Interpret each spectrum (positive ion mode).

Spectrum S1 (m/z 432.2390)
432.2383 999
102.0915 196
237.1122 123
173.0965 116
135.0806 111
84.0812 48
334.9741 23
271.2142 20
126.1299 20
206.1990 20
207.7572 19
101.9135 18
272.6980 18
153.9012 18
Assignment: Ion C24H34NO6+, likely [M+H]+ of C24H33NO6; structure open. Likely class: Benzene and substituted derivatives. (p = 0.92). Observed at 205 s.
Peak formulas, by exact mass: m/z 432.2383 precursor; m/z 237.1122 C13H17O4+ (C11H17NO2 lost); m/z 173.0965 C12H13O+; m/z 135.0806 C9H11O+; m/z 102.0915 C5H12NO+; m/z 84.0812 C5H10N+

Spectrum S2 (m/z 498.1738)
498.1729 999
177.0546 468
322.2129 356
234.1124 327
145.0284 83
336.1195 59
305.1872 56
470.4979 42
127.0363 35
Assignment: Ion C24H29NNaO9+, likely [M+Na]+ of C24H29NO9; structure open. Likely class: Organooxygen compounds. (p = 0.97). Observed at 155 s.
Ranked candidates for C24H29NO9 [M+Na]+: 0.48 N-feruloyl tyramine-4-O-glucoside, COc1cc(C=CC(=O)NCCc2ccc(OC3OC(CO)C(O)C(O)C3O)cc2)ccc1O; 0.06 COc1cc(C=CC(=O)NCCc2ccc(O)cc2)ccc1OC1OC(CO)C(O)C(O)C1O; 0.46 none of these
Peak formulas, by exact mass: m/z 498.1729 precursor; m/z 336.1195 C18H19NNaO4+ (C6H10O5 lost); m/z 305.1872 C20H26NaO+ (C4H3NO8 lost); m/z 234.1124 C13H16NO3+; m/z 177.0546 C10H9O3+; m/z 145.0284 C9H5O2+; m/z 127.0363 C4H8NaO3+

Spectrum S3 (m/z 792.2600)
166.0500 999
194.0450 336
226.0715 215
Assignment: Unknown. Observed at 145 s.

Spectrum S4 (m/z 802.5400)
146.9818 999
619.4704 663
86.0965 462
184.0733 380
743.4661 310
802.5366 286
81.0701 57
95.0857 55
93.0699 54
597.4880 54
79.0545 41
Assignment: Ion C44H78NNaO8P+, likely [M+Na]+ of C44H78NO8P; structure open. Likely class: Glycerophospholipids. (p = 0.93). Observed at 315 s.
Peak formulas, by exact mass: m/z 802.5366 precursor; m/z 743.4661 C41H69NaO8P+ (C3H9N lost); m/z 146.9818 C2H5NaO4P+; m/z 95.0857 C7H11+; m/z 93.0699 C7H9+; m/z 86.0965 C5H12N+; m/z 81.0701 C6H9+; m/z 79.0545 C6H7+

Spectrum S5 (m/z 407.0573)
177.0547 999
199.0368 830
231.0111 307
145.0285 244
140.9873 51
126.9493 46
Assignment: Ion C16H16NaO11+, likely [M+Na]+ of C16H16O11; structure open. (p = 0.98). Observed at 126 s.
Ranked candidates for C16H16O11 [M+Na]+: 0.45 2-Feruloylhydroxycitric acid, COc1cc(C=CC(=O)OC(C(=O)O)C(O)(CC(=O)O)C(=O)O)ccc1O; 0.55 none of these
Peak formulas, by exact mass: m/z 231.0111 C6H8NaO8+ (C10H8O3 lost); m/z 199.0368 C10H8NaO3+; m/z 177.0547 C10H9O3+; m/z 145.0285 C9H5O2+

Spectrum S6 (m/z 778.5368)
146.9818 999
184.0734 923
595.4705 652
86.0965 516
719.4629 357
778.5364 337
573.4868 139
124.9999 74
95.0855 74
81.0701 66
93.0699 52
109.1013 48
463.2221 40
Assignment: Ion formula C42H78NNaO8P+; adduct and structure open. Likely class: Glycerophospholipids. (p = 0.97). Observed at 461 s.
Peak formulas, by exact mass: m/z 778.5364 precursor; m/z 719.4629 C39H69NaO8P+ (C3H9N lost); m/z 463.2221 C23H37NaO6P+; m/z 146.9818 C2H5NaO4P+; m/z 109.1013 C8H13+; m/z 95.0855 C7H11+; m/z 93.0699 C7H9+; m/z 86.0965 C5H12N+; m/z 81.0701 C6H9+

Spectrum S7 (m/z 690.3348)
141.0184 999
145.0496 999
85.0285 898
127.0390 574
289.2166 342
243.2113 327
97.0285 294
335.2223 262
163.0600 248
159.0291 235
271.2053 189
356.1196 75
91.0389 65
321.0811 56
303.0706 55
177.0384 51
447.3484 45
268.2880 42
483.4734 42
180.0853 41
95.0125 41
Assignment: Ion C32H52NO15+, likely [M+NH4]+ of C32H48O15; structure open. (p = 0.97). Observed at 198 s.
Peak formulas, by exact mass: m/z 447.3484 C28H47O4+; m/z 356.1196 C12H22NO11+; m/z 335.2223 C20H31O4+; m/z 321.0811 C12H17O10+; m/z 303.0706 C12H15O9+; m/z 289.2166 C19H29O2+; m/z 271.2053 C19H27O+; m/z 243.2113 C18H27+; m/z 177.0384 C6H9O6+; m/z 163.0600 C6H11O5+; m/z 159.0291 C6H7O5+; m/z 145.0496 C6H9O4+; m/z 141.0184 C6H5O4+; m/z 127.0390 C6H7O3+; m/z 97.0285 C5H5O2+; m/z 95.0125 C5H3O2+; m/z 91.0389 C3H7O3+; m/z 85.0285 C4H5O2+

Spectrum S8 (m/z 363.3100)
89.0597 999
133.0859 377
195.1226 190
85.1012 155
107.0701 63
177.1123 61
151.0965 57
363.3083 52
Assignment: Ion formula C20H43O5+; adduct and structure open. Likely class: Organooxygen compounds. (p = 1.00). Observed at 330 s.
Peak formulas, by exact mass: m/z 363.3083 precursor; m/z 195.1226 C8H19O5+ (C12H24 lost); m/z 151.0965 C6H15O4+; m/z 107.0701 C4H11O3+; m/z 85.1012 C6H13+

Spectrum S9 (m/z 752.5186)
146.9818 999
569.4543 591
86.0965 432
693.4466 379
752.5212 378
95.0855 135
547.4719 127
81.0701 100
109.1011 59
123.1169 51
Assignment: Ion C40H76NNaO8P+, likely [M+Na]+ of C40H76NO8P; structure open. Likely class: Glycerophospholipids. (p = 0.97). Observed at 319 s.
Peak formulas, by exact mass: m/z 752.5212 precursor; m/z 693.4466 C37H67NaO8P+ (C3H9N lost); m/z 146.9818 C2H5NaO4P+; m/z 123.1169 C9H15+; m/z 109.1011 C8H13+; m/z 95.0855 C7H11+; m/z 86.0965 C5H12N+; m/z 81.0701 C6H9+

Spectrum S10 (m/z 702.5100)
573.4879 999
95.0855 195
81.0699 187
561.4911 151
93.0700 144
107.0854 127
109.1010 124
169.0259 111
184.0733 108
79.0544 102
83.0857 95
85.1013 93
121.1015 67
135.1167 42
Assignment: Ion formula C38H73NO8P+; adduct and structure open. Likely class: Glycerophospholipids. (p = 0.99). Observed at 315 s.
Peak formulas, by exact mass: m/z 573.4879 C37H65O4+ (CH8NO4P lost); m/z 184.0733 C5H15NO4P+; m/z 169.0259 C4H10O5P+; m/z 135.1167 C10H15+; m/z 121.1015 C9H13+; m/z 109.1010 C8H13+; m/z 107.0854 C8H11+; m/z 95.0855 C7H11+; m/z 93.0700 C7H9+; m/z 85.1013 C6H13+; m/z 83.0857 C6H11+; m/z 81.0699 C6H9+; m/z 79.0544 C6H7+

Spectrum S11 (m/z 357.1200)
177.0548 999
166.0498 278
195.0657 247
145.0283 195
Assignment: Ion C16H21O9+, likely [M+H]+ of C16H20O9; structure open. Likely class: Cinnamic acids and derivatives. (p = 0.95). Observed at 117 s.
Ranked candidates for C16H20O9 [M+H]+: 0.20 Feruloyl Hexoside, COc1cc(C=CC(=O)OC2OC(CO)C(O)C(O)C2O)ccc1O; 0.08 HY-N2723, COc1cc(C=CC(=O)OCC2OC(O)C(O)C(O)C2O)ccc1O; 0.72 none of these
Peak formulas, by exact mass: m/z 195.0657 C10H11O4+ (C6H10O5 lost); m/z 177.0548 C10H9O3+ (C6H12O6 lost); m/z 145.0283 C9H5O2+

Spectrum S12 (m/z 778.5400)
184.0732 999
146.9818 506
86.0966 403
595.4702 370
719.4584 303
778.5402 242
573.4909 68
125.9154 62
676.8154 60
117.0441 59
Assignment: Ion formula C42H78NNaO8P+; adduct and structure open. Likely class: Glycerophospholipids. (p = 0.97). Observed at 433 s.
Peak formulas, by exact mass: m/z 778.5402 precursor; m/z 146.9818 C2H5NaO4P+; m/z 86.0966 C5H12N+

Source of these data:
Species: Zea mays, Bacillus subtilis
Mass spectrometer: Q-Exactive
Preparation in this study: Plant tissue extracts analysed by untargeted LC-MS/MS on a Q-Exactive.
Sample metadata: time: time point T4; material: root
Dataset: Corn Time Laps II
